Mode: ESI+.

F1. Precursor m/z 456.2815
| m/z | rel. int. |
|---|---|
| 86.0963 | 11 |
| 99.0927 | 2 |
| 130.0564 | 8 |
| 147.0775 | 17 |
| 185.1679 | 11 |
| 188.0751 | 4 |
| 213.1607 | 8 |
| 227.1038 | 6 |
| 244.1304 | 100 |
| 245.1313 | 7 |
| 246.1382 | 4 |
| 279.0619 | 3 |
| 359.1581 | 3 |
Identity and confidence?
Likely formula C21H37N5O6 ([M+H]+, ion C21H38N5O6+). tR 0.9 min.
Fragment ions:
213.1607 C11H21N2O2+
147.0775 C8H9N3+•
86.0963 C5H12N+

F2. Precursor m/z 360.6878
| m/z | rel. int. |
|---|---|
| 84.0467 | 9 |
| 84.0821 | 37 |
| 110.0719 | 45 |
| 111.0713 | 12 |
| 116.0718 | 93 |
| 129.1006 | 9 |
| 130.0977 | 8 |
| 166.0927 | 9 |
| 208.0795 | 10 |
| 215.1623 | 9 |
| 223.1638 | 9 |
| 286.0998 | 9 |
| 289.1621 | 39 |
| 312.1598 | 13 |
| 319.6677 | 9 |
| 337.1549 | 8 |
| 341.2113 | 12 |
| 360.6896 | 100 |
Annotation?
No confident match or formula. tR 1.2 min.

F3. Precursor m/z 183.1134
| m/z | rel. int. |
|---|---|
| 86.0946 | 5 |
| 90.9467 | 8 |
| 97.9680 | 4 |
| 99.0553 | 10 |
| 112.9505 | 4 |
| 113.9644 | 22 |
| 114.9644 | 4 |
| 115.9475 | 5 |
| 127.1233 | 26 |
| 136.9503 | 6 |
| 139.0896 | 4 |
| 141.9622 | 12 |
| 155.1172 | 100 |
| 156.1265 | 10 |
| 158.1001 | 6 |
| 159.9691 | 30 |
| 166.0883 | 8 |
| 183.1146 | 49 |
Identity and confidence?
Composition C9H15N2O2+; not identified further. May be an in-source fragment. tR 2.3 min.
Fragment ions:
155.1172 C8H15N2O+ (CO lost)
127.1233 C7H15N2+ (C2O2 lost)
99.0553 C4H7N2O+ (C5H8O lost)

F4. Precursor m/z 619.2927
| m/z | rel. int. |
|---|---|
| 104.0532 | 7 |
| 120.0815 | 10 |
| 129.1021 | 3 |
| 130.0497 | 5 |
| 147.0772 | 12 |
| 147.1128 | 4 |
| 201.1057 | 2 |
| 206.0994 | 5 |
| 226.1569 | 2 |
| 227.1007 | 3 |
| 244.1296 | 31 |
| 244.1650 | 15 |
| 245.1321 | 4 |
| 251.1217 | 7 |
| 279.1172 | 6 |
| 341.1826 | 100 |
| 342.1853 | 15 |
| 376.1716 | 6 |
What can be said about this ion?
Likely formula C29H42N6O7S ([M+H]+, ion C29H43N6O7S+). tR 2.4 min.
Fragment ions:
244.1650 C11H22N3O3+
244.1296 C10H18N3O4+
206.0994 C12H16NS+
147.0772 C5H11N2O3+
130.0497 C5H8NO3+
120.0815 C8H10N+
104.0532 C4H10NS+
Possible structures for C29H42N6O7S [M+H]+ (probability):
CSCCC(N)C(=O)NC(Cc1ccccc1)C(=O)N1CCCC1C(=O)N1CCCC1C(=O)NC(CCC(N)=O)C(=O)O (in silico) (0.22)
not listed (0.78)

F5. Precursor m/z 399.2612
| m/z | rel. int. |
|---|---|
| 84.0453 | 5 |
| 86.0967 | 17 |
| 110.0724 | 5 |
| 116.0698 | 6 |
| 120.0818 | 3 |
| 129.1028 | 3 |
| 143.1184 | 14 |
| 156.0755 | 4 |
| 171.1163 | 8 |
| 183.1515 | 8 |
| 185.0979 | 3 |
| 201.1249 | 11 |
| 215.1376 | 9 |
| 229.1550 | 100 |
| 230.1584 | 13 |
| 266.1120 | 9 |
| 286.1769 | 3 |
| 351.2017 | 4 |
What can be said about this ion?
Likely formula C19H34N4O5 ([M+H]+, ion C19H35N4O5+). tR 2.4 min.
Fragment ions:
351.2017 C17H27N4O4+ (C2H8O lost)
229.1550 C11H21N2O3+ (C8H14N2O2 lost)
215.1376 C10H19N2O3+ (C9H16N2O2 lost)
201.1249 C12H15N3+•
171.1163 C13H15+
156.0755 C6H10N3O2+
143.1184 C7H15N2O+
116.0698 C5H10NO2+
86.0967 C5H12N+
84.0453 C4H6NO+
Possible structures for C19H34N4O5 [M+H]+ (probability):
CCC(C)C(NC(=O)C1CCCN1C(=O)C(NC(=O)C(C)N)C(C)C)C(=O)O (0.10)
not listed (0.90)

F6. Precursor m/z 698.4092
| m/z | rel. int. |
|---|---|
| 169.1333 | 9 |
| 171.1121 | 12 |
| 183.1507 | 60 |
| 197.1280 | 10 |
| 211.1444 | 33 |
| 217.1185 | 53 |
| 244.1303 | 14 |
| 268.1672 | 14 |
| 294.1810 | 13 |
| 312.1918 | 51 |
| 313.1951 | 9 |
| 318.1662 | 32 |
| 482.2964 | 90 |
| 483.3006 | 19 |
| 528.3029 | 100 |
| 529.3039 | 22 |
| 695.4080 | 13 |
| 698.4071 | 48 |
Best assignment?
Likely formula C32H55N7O10 ([M+H]+, ion C32H56N7O10+). tR 2.4 min.
Fragment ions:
698.4071 C32H56N7O10+ (precursor)
294.1810 C15H24N3O3+
211.1444 C11H19N2O2+
197.1280 C10H17N2O2+
171.1121 C8H15N2O2+
169.1333 C9H17N2O+

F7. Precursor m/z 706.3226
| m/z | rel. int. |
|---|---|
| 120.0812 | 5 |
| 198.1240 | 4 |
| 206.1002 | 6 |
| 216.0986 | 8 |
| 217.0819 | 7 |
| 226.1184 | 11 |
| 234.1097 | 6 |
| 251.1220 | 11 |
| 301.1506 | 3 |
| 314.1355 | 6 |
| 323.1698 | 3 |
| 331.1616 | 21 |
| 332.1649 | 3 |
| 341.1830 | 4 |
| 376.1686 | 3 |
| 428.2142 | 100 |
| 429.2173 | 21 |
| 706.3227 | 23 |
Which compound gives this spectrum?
Likely formula C32H47N7O9S ([M+H]+, ion C32H48N7O9S+). Class: Polypeptides. tR 2.4 min.
Fragment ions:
706.3227 C32H48N7O9S+ (precursor)
234.1097 C9H12N7O+
226.1184 C10H16N3O3+
198.1240 C9H16N3O2+
120.0812 C8H10N+
Possible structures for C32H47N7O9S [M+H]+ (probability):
CSCCC(N)C(=O)NC(Cc1ccccc1)C(=O)N1CCCC1C(=O)N1CCCC1C(=O)NC(CCC(N)=O)C(=O)NC(CO)C(=O)O (in silico) (0.19)
not listed (0.81)

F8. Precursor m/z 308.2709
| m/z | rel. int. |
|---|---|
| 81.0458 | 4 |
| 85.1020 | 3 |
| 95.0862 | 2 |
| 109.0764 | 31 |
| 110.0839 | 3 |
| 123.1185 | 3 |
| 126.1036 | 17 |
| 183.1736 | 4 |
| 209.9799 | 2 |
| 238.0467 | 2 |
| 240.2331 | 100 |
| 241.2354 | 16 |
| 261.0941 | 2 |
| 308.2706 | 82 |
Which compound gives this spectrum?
Likely formula C18H33N3O ([M+H]+, ion C18H34N3O+). tR 4.9 min.
Fragment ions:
308.2706 C18H34N3O+ (precursor)
240.2331 C15H30NO+ (C3H4N2 lost)
183.1736 C12H23O+ (C6H11N3 lost)
109.0764 C6H9N2+ (C12H25NO lost)
Possible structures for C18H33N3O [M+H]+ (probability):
CCCCCCCCCCCC(=O)NCCCn1cccn1 (in silico) (0.15)
N-(3-imidazol-1-ylpropyl)dodecanamide, CCCCCCCCCCCC(=O)NCCCn1ccnc1 (0.03)
not listed (0.82)

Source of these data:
Source given for the study: Homo sapiens
Mass spectrometer: maXis
Preparation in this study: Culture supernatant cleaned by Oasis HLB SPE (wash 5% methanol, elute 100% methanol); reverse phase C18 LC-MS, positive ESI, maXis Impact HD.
Sample: extract: SPE, 100% methanol elution; setting: anaerobic; material: culture supernatant; strain: Clostridium sp. MSTE9; method: C18 reverse phase, positive ESI, maXis Impact HD; medium: tryptic soy broth
Data set: HMP cultures full set
Repository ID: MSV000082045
